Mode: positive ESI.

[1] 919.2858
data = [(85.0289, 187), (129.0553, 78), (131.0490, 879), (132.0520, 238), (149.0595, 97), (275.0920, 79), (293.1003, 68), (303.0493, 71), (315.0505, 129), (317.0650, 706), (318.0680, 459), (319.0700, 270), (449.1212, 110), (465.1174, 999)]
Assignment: Unassigned. Elutes at 5.2 min.

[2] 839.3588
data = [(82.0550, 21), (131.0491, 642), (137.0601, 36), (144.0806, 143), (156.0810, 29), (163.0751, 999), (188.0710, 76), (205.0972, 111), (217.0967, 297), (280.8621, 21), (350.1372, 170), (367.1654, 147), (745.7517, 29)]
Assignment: Unknown. Elutes at 4.8 min.

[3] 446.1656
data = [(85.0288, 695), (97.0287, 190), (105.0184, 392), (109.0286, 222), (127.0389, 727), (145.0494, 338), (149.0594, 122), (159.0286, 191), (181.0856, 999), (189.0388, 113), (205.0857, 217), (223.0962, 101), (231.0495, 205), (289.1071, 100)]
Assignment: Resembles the [M+NH4]+ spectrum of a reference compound (Cc1cc(OC2OC(COC(=O)CC(=O)O)C(O)C(O)C2O)c(C(C)C)cc1O, m/z 432.1864); the precursor differs by +O -H2. Ion C19H28NO11+, neutral C19H24O11. The link is tentative. Elutes at 4.8 min.
Fragment ions: 231.0495: C9H11O7+; 205.0857: C12H13O3+; 189.0388: C7H9O6+; 159.0286: C6H7O5+; 149.0594: C9H9O2+; 145.0494: C6H9O4+; 127.0389: C6H7O3+; 109.0286: C6H5O2+; 105.0184: C3H5O4+; 97.0287: C5H5O2+; 85.0288: C4H5O2+

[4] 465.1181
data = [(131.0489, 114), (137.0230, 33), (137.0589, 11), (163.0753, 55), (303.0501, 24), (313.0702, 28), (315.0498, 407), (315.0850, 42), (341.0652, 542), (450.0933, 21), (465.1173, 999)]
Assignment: Ion C25H21O9+, likely [M+H]+ of C25H20O9; structure open. (p = 0.95). Elutes at 5.0 min.
Chance of each structure for C25H20O9 [M+H]+: C=CC(c1ccc(O)c(OC)c1)c1c(O)cc(O)c2c(=O)c(O)c(-c3ccc(O)c(O)c3)oc12 (in silico) 0.18; something else 0.82
Fragment ions: 465.1173: C25H21O9+ (precursor); 341.0652: C18H13O7+; 315.0498: C16H11O7+; 313.0702: C17H13O6+; 303.0501: C15H11O7+; 163.0753: C10H11O2+; 137.0230: C7H5O3+; 131.0489: C9H7O+

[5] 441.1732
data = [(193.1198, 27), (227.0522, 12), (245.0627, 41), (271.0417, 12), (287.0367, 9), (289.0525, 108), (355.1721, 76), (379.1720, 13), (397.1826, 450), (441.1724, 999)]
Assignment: Ion C19H30NaO10+, likely [M+Na]+ of C19H30O10; structure open. (p = 0.99). Elutes at 5.2 min.
Fragment ions: 441.1724: C19H30NaO10+ (precursor); 397.1826: C18H30NaO8+; 355.1721: C16H28NaO7+; 289.0525: C9H14NaO9+; 245.0627: C8H14NaO7+; 193.1198: C10H18NaO2+

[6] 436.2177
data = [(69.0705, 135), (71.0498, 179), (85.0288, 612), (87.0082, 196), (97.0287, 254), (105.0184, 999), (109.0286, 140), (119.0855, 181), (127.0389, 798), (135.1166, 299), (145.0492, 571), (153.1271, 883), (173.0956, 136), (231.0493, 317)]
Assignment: Ion C19H34NO10+, likely [M+NH4]+ of C19H30O10; structure open. (p = 0.99). Elutes at 5.2 min.
Fragment ions: 231.0493: C9H11O7+; 173.0956: C12H13O+; 153.1271: C10H17O+; 145.0492: C6H9O4+; 135.1166: C10H15+; 127.0389: C6H7O3+; 119.0855: C9H11+; 109.0286: C6H5O2+; 105.0184: C3H5O4+; 97.0287: C5H5O2+; 87.0082: C3H3O3+; 85.0288: C4H5O2+; 71.0498: C4H7O+; 69.0705: C5H9+

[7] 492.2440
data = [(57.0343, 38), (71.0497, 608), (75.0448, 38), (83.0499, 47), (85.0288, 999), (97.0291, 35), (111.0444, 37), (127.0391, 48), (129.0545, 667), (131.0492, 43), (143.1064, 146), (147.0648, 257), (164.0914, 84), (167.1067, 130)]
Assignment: Ion C22H38NO11+, likely [M+NH4]+ of C22H34O11; structure open. (p = 0.98). Elutes at 5.1 min.
Fragment ions: 167.1067: C10H15O2+; 164.0914: C6H14NO4+; 147.0648: C6H11O4+; 143.1064: C8H15O2+; 131.0492: C9H7O+; 129.0545: C6H9O3+; 127.0391: C6H7O3+; 85.0288: C4H5O2+; 83.0499: C5H7O+; 71.0497: C4H7O+

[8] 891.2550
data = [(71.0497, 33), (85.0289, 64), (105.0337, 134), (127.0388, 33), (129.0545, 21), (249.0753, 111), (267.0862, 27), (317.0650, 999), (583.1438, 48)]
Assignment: Ion C41H47O22+, likely [M+H]+ of C41H46O22; structure open. Class: Flavonoids. (p = 0.99). Elutes at 4.8 min.
Chance of each structure for C41H46O22 [M+H]+: COc1cc(-c2oc3cc(OC4OC(COC(=O)c5ccccc5)C(O)C(O)C4O)cc(O)c3c(=O)c2OC2OC(COC3OC(C)C(O)C(O)C3O)C(O)C(O)C2O)ccc1O (in silico) 0.11; something else 0.89
Fragment ions: 583.1438: C29H27O13+; 317.0650: C16H13O7+; 249.0753: C13H13O5+; 105.0337: C7H5O+; 85.0289: C4H5O2+

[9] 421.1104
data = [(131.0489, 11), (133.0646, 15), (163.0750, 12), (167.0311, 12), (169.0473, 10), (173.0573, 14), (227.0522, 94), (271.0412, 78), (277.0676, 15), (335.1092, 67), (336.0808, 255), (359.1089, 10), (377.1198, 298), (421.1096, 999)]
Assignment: Ion C18H22NaO10+, likely [M+Na]+ of C18H22O10; structure open. (p = 0.98). Elutes at 5.2 min.
Fragment ions: 421.1096: C18H22NaO10+ (precursor); 377.1198: C17H22NaO8+; 336.0808: C14H17NaO8+•; 335.1092: C15H20NaO7+; 277.0676: C12H14NaO6+; 227.0522: C8H12NaO6+; 173.0573: C9H10NaO2+; 163.0750: C10H11O2+; 133.0646: C9H9O+

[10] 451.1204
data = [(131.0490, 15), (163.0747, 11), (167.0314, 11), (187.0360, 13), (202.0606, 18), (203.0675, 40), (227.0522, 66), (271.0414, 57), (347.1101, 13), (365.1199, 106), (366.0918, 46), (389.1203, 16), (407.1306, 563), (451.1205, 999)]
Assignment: Ion C19H24NaO11+, likely [M+Na]+ of C19H24O11; structure open. Class: Organooxygen compounds. (p = 0.96). Elutes at 5.1 min.
Fragment ions: 451.1205: C19H24NaO11+ (precursor); 407.1306: C18H24NaO9+; 365.1199: C16H22NaO8+; 271.0414: C9H12NaO8+; 227.0522: C8H12NaO6+; 203.0675: C10H12NaO3+

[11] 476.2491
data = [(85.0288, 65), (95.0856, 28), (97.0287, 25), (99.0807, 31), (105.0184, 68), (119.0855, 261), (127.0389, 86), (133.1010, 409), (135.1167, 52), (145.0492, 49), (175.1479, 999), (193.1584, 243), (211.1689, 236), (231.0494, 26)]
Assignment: Ion C22H38NO10+, likely [M+NH4]+ of C22H34O10; structure open. (p = 0.94). Elutes at 5.2 min.
Chance of each structure for C22H34O10 [M+NH4]+: CC1=CC(=O)CC(C)(C)C1CCC(C)OC1OC(COC(=O)CC(=O)O)C(O)C(O)C1O 0.38; CC(=O)CCC1=C(C)CC(OC2OC(COC(=O)CC(=O)O)C(O)C(O)C2O)CC1(C)C (in silico) 0.04; something else 0.58
Fragment ions: 211.1689: C13H23O2+; 193.1584: C13H21O+; 175.1479: C13H19+; 145.0492: C6H9O4+; 135.1167: C10H15+; 133.1010: C10H13+; 127.0389: C6H7O3+; 119.0855: C9H11+; 105.0184: C3H5O4+; 85.0288: C4H5O2+

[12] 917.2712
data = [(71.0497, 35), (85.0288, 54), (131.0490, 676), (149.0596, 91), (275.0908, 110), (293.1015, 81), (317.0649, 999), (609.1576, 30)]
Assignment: The ion is C43H49O22+. Class: Flavonoids. (p = 0.99). Elutes at 5.2 min.
Fragment ions: 317.0649: C16H13O7+; 293.1015: C15H17O6+; 275.0908: C15H15O5+; 149.0596: C9H9O2+; 131.0490: C9H7O+; 85.0288: C4H5O2+

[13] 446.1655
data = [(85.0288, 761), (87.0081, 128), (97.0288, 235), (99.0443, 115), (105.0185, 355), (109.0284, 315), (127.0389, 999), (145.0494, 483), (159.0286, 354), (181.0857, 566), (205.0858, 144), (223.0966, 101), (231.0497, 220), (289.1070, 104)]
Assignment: Level 3: related to the [M+NH4]+ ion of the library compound, Cc1cc(OC2OC(COC(=O)CC(=O)O)C(O)C(O)C2O)c(C(C)C)cc1O, with +O -H2 (+13.9793 Da). Formula C19H24O11, [M+NH4]+. Likely change: CH2 oxidized to a carbonyl. The formula is firmer than the structure. Elutes at 5.1 min.
Fragment ions: 231.0497: C9H11O7+; 205.0858: C12H13O3+; 159.0286: C6H7O5+; 145.0494: C6H9O4+; 127.0389: C6H7O3+; 109.0284: C6H5O2+; 105.0185: C3H5O4+; 99.0443: C5H7O2+; 97.0288: C5H5O2+; 87.0081: C3H3O3+; 85.0288: C4H5O2+

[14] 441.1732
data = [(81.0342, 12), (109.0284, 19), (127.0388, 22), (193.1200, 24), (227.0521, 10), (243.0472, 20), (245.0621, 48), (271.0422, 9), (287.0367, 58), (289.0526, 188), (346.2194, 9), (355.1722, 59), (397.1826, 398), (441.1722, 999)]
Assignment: Ion C19H30NaO10+, likely [M+Na]+ of C19H30O10; structure open. (p = 0.95). Elutes at 5.2 min.
Fragment ions: 441.1722: C19H30NaO10+ (precursor); 397.1826: C18H30NaO8+; 355.1722: C16H28NaO7+; 289.0526: C9H14NaO9+; 287.0367: C9H12NaO9+; 243.0472: C8H12NaO7+; 193.1200: C10H18NaO2+; 127.0388: C6H7O3+; 109.0284: C6H5O2+

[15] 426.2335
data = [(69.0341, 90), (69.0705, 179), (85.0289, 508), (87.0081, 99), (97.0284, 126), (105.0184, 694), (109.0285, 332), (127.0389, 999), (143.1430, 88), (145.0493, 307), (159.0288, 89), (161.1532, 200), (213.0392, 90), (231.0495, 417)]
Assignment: Ion C18H36NO10+, likely [M+NH4]+ of C18H32O10; structure open. (p = 0.99). Elutes at 4.9 min.
Fragment ions: 231.0495: C9H11O7+; 213.0392: C9H9O6+; 161.1532: C9H21O2+; 159.0288: C6H7O5+; 145.0493: C6H9O4+; 143.1430: C9H19O+; 127.0389: C6H7O3+; 109.0285: C6H5O2+; 105.0184: C3H5O4+; 97.0284: C5H5O2+; 87.0081: C3H3O3+; 85.0289: C4H5O2+; 69.0705: C5H9+; 69.0341: C4H5O+

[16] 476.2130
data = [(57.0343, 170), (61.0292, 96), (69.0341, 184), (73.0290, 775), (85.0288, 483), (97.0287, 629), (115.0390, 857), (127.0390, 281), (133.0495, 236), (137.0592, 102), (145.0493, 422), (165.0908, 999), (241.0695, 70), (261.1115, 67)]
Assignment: The ion is C21H34NO11+. Class: Organooxygen compounds. (p = 1.00). Elutes at 4.9 min.
Fragment ions: 261.1115: C15H17O4+; 165.0908: C10H13O2+; 145.0493: C6H9O4+; 137.0592: C8H9O2+; 133.0495: C5H9O4+; 127.0390: C6H7O3+; 115.0390: C5H7O3+; 97.0287: C5H5O2+; 85.0288: C4H5O2+; 73.0290: C3H5O2+; 69.0341: C4H5O+; 61.0292: C2H5O2+; 57.0343: C3H5O+

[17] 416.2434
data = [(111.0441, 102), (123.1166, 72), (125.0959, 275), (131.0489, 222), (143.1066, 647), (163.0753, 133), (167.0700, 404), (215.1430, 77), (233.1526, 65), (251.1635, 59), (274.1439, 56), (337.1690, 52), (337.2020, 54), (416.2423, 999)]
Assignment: Tentative composition C24H34NO5+. (p = 0.84). Elutes at 4.9 min.
Fragment ions: 416.2423: C24H34NO5+ (precursor); 337.2020: C19H29O5+; 274.1439: C16H20NO3+; 251.1635: C15H23O3+; 215.1430: C15H19O+; 167.0700: C9H11O3+; 163.0753: C10H11O2+; 143.1066: C8H15O2+; 131.0489: C9H7O+; 125.0959: C8H13O+; 123.1166: C9H15+; 111.0441: C6H7O2+

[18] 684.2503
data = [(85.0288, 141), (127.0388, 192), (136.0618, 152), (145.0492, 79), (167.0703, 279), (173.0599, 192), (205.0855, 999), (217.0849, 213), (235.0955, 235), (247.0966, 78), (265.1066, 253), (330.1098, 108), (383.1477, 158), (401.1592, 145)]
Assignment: Ion C31H42NO16+, likely [M+NH4]+ of C31H38O16; structure open. Class: Lignan glycosides. (p = 0.98). Elutes at 4.9 min.
Chance of each structure for C31H38O16 [M+NH4]+: COc1cc(C2OCC3C(c4cc(OC)c(OC5OC(COC(=O)CC(=O)O)C(O)C(O)C5O)c(OC)c4)OCC23)cc(OC)c1O (in silico) 0.22; something else 0.78
Fragment ions: 401.1592: C22H25O7+; 383.1477: C22H23O6+; 330.1098: C18H18O6+•; 265.1066: C14H17O5+; 247.0966: C14H15O4+; 235.0955: C13H15O4+; 205.0855: C12H13O3+; 173.0599: C11H9O2+; 167.0703: C9H11O3+; 145.0492: C6H9O4+; 127.0388: C6H7O3+; 85.0288: C4H5O2+

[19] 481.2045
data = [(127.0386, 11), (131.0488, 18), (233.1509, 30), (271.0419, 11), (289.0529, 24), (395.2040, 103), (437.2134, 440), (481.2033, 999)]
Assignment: Ion C22H34NaO10+, likely [M+Na]+ of C22H34O10; structure open. (p = 0.94). Elutes at 5.3 min.
Chance of each structure for C22H34O10 [M+Na]+: CC1=CC(=O)CC(C)(C)C1CCC(C)OC1OC(COC(=O)CC(=O)O)C(O)C(O)C1O 0.35; something else 0.65
Fragment ions: 481.2033: C22H34NaO10+ (precursor); 437.2134: C21H34NaO8+; 395.2040: C19H32NaO7+; 289.0529: C9H14NaO9+; 233.1509: C13H22NaO2+; 131.0488: C9H7O+

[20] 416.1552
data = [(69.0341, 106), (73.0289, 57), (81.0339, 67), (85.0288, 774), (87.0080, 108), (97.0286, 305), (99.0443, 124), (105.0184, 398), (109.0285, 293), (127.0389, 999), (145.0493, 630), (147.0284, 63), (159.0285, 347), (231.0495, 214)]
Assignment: Ion C18H26NO10+, likely [M+NH4]+ of C18H22O10; structure open. (p = 0.99). Elutes at 5.2 min.
Fragment ions: 231.0495: C9H11O7+; 159.0285: C6H7O5+; 147.0284: C5H7O5+; 145.0493: C6H9O4+; 127.0389: C6H7O3+; 109.0285: C6H5O2+; 105.0184: C3H5O4+; 99.0443: C5H7O2+; 97.0286: C5H5O2+; 87.0080: C3H3O3+; 85.0288: C4H5O2+; 81.0339: C5H5O+; 73.0289: C3H5O2+; 69.0341: C4H5O+

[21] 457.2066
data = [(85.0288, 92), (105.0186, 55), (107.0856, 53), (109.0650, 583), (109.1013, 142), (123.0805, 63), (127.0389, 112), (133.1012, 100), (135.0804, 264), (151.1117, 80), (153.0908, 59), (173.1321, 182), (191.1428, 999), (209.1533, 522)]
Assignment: Ion C22H33O10+, likely [M+H]+ of C22H32O10; structure open. (p = 0.90). Elutes at 5.2 min.
Chance of each structure for C22H32O10 [M+H]+: CC1=CC(=O)CC(C)(C)C1C=CC(C)OC1OC(COC(=O)CC(=O)O)C(O)C(O)C1O (in silico) 0.08; CC(=O)C=CC1=C(C)CC(OC2OC(COC(=O)CC(=O)O)C(O)C(O)C2O)CC1(C)C (in silico) 0.04; something else 0.88
Fragment ions: 209.1533: C13H21O2+; 191.1428: C13H19O+; 173.1321: C13H17+; 153.0908: C9H13O2+; 151.1117: C10H15O+; 135.0804: C9H11O+; 133.1012: C10H13+; 127.0389: C6H7O3+; 123.0805: C8H11O+; 109.1013: C8H13+; 109.0650: C7H9O+; 107.0856: C8H11+; 105.0186: C3H5O4+; 85.0288: C4H5O2+

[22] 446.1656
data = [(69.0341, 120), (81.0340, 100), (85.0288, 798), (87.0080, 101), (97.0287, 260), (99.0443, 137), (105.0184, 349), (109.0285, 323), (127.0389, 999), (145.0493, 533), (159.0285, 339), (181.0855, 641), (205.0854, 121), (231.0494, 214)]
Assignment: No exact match. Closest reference: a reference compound, Cc1cc(OC2OC(COC(=O)CC(=O)O)C(O)C(O)C2O)c(C(C)C)cc1O ([M+NH4]+ 432.1864), shifted by +13.9793 (+O -H2). That gives C19H24O11 ([M+NH4]+). Suggests CH2 oxidized to a carbonyl. Treat the relationship as a lead only. Elutes at 5.1 min.
Fragment ions: 231.0494: C9H11O7+; 205.0854: C12H13O3+; 159.0285: C6H7O5+; 145.0493: C6H9O4+; 127.0389: C6H7O3+; 109.0285: C6H5O2+; 105.0184: C3H5O4+; 99.0443: C5H7O2+; 97.0287: C5H5O2+; 87.0080: C3H3O3+; 85.0288: C4H5O2+; 81.0340: C5H5O+; 69.0341: C4H5O+

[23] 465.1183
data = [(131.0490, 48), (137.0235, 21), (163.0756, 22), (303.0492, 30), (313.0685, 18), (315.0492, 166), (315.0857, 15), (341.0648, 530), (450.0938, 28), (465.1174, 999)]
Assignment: Ion C25H21O9+, likely [M+H]+ of C25H20O9; structure open. (p = 0.94). Elutes at 4.9 min.
Chance of each structure for C25H20O9 [M+H]+: C=CC(c1ccc(O)c(OC)c1)c1c(O)cc(O)c2c(=O)c(O)c(-c3ccc(O)c(O)c3)oc12 (in silico) 0.18; something else 0.82
Fragment ions: 465.1174: C25H21O9+ (precursor); 341.0648: C18H13O7+; 315.0492: C16H11O7+; 303.0492: C15H11O7+; 163.0756: C10H11O2+; 131.0490: C9H7O+

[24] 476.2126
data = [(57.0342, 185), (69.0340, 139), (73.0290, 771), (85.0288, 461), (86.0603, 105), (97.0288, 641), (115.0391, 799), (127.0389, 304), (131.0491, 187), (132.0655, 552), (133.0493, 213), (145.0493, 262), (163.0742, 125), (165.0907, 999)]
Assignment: The ion is C21H34NO11+. Class: Organooxygen compounds. (p = 1.00). Elutes at 4.9 min.
Fragment ions: 165.0907: C10H13O2+; 145.0493: C6H9O4+; 133.0493: C5H9O4+; 131.0491: C9H7O+; 127.0389: C6H7O3+; 115.0391: C5H7O3+; 97.0288: C5H5O2+; 85.0288: C4H5O2+; 73.0290: C3H5O2+; 69.0340: C4H5O+; 57.0342: C3H5O+

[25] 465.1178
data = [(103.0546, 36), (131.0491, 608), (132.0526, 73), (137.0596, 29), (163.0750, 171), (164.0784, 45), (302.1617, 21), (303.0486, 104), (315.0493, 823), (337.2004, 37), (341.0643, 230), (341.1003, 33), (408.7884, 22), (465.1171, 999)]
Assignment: Ion C25H21O9+, likely [M+H]+ of C25H20O9; structure open. (p = 0.91). Elutes at 5.2 min.
Chance of each structure for C25H20O9 [M+H]+: C=CC(c1ccc(O)c(OC)c1)c1c(O)cc(O)c2c(=O)c(O)c(-c3ccc(O)c(O)c3)oc12 (in silico) 0.18; something else 0.82
Fragment ions: 465.1171: C25H21O9+ (precursor); 341.0643: C18H13O7+; 315.0493: C16H11O7+; 163.0750: C10H11O2+; 131.0491: C9H7O+; 103.0546: C8H7+

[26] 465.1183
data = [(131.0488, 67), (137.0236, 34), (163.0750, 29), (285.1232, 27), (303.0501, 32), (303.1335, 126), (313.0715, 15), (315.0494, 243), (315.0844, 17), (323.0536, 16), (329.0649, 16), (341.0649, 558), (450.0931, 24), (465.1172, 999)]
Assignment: Ion C25H21O9+, likely [M+H]+ of C25H20O9; structure open. (p = 0.94). Elutes at 4.9 min.
Chance of each structure for C25H20O9 [M+H]+: C=CC(c1ccc(O)c(OC)c1)c1c(O)cc(O)c2c(=O)c(O)c(-c3ccc(O)c(O)c3)oc12 (in silico) 0.18; something else 0.82
Fragment ions: 465.1172: C25H21O9+ (precursor); 341.0649: C18H13O7+; 315.0494: C16H11O7+; 303.0501: C15H11O7+; 163.0750: C10H11O2+; 137.0236: C7H5O3+; 131.0488: C9H7O+

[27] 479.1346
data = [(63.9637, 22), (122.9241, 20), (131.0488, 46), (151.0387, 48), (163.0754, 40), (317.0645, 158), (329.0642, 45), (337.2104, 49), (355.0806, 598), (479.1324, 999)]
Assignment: Unknown. Elutes at 5.0 min.

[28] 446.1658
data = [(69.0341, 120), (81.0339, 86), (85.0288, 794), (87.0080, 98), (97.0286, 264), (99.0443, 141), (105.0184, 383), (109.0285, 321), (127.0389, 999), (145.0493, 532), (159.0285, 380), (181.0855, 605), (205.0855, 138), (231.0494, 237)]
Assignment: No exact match. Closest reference: a known compound, Cc1cc(OC2OC(COC(=O)CC(=O)O)C(O)C(O)C2O)c(C(C)C)cc1O ([M+NH4]+ 432.1864), shifted by +13.9793 (+O -H2). That gives C19H24O11 ([M+NH4]+). Likely change: CH2 oxidized to a carbonyl. The formula is firmer than the structure. Elutes at 5.1 min.
Fragment ions: 231.0494: C9H11O7+; 205.0855: C12H13O3+; 159.0285: C6H7O5+; 145.0493: C6H9O4+; 127.0389: C6H7O3+; 109.0285: C6H5O2+; 105.0184: C3H5O4+; 99.0443: C5H7O2+; 97.0286: C5H5O2+; 87.0080: C3H3O3+; 85.0288: C4H5O2+; 81.0339: C5H5O+; 69.0341: C4H5O+

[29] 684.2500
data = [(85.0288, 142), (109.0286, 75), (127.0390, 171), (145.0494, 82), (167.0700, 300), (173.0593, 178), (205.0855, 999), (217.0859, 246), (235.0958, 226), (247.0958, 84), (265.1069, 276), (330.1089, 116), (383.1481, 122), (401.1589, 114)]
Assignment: Ion C31H42NO16+, likely [M+NH4]+ of C31H38O16; structure open. (p = 0.99). Elutes at 4.9 min.
Chance of each structure for C31H38O16 [M+NH4]+: COc1cc(C2OCC3C(c4cc(OC)c(OC5OC(COC(=O)CC(=O)O)C(O)C(O)C5O)c(OC)c4)OCC23)cc(OC)c1O (in silico) 0.22; something else 0.78
Fragment ions: 401.1589: C22H25O7+; 383.1481: C22H23O6+; 330.1089: C18H18O6+•; 265.1069: C14H17O5+; 247.0958: C14H15O4+; 235.0958: C13H15O4+; 217.0859: C13H13O3+; 205.0855: C12H13O3+; 173.0593: C11H9O2+; 167.0700: C9H11O3+; 145.0494: C6H9O4+; 127.0390: C6H7O3+; 109.0286: C6H5O2+; 85.0288: C4H5O2+

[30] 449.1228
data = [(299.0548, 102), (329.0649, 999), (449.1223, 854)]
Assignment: Unknown. Elutes at 5.1 min.

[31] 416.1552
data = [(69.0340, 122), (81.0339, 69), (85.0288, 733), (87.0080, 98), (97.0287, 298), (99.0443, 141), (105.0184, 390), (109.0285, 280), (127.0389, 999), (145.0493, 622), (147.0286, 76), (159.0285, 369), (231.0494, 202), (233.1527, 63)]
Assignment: Ion C18H26NO10+, likely [M+NH4]+ of C18H22O10; structure open. (p = 0.99). Elutes at 5.3 min.
Fragment ions: 233.1527: C15H21O2+; 231.0494: C9H11O7+; 159.0285: C6H7O5+; 147.0286: C5H7O5+; 145.0493: C6H9O4+; 127.0389: C6H7O3+; 109.0285: C6H5O2+; 105.0184: C3H5O4+; 99.0443: C5H7O2+; 97.0287: C5H5O2+; 87.0080: C3H3O3+; 85.0288: C4H5O2+; 81.0339: C5H5O+; 69.0340: C4H5O+

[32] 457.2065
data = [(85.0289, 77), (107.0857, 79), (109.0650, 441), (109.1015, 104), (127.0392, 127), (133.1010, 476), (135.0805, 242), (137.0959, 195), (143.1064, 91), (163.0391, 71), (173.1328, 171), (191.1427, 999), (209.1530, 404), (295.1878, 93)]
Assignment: Ion C22H33O10+, likely [M+H]+ of C22H32O10; structure open. Class: Fatty Acyls. (p = 0.93). Elutes at 5.2 min.
Chance of each structure for C22H32O10 [M+H]+: CC1=CC(=O)CC(C)(C)C1C=CC(C)OC1OC(COC(=O)CC(=O)O)C(O)C(O)C1O (in silico) 0.19; something else 0.81
Fragment ions: 209.1530: C13H21O2+; 191.1427: C13H19O+; 173.1328: C13H17+; 163.0391: C9H7O3+; 143.1064: C8H15O2+; 137.0959: C9H13O+; 135.0805: C9H11O+; 133.1010: C10H13+; 127.0392: C6H7O3+; 109.1015: C8H13+; 109.0650: C7H9O+; 107.0857: C8H11+; 85.0289: C4H5O2+

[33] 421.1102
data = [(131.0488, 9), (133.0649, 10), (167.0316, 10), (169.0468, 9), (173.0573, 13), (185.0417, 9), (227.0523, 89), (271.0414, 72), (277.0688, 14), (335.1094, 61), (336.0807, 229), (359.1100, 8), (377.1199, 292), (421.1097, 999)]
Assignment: Ion C18H22NaO10+, likely [M+Na]+ of C18H22O10; structure open. (p = 0.98). Elutes at 5.3 min.
Fragment ions: 421.1097: C18H22NaO10+ (precursor); 377.1199: C17H22NaO8+; 336.0807: C14H17NaO8+•; 335.1094: C15H20NaO7+; 277.0688: C12H14NaO6+; 271.0414: C9H12NaO8+; 227.0523: C8H12NaO6+; 173.0573: C9H10NaO2+

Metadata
Sample origin: Alpinia officinarum
Instrument: Orbitrap Fusion
Material: stem
Setting: botanical garden, adult live plants
Study: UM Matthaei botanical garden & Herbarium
Keywords: Plant peptides
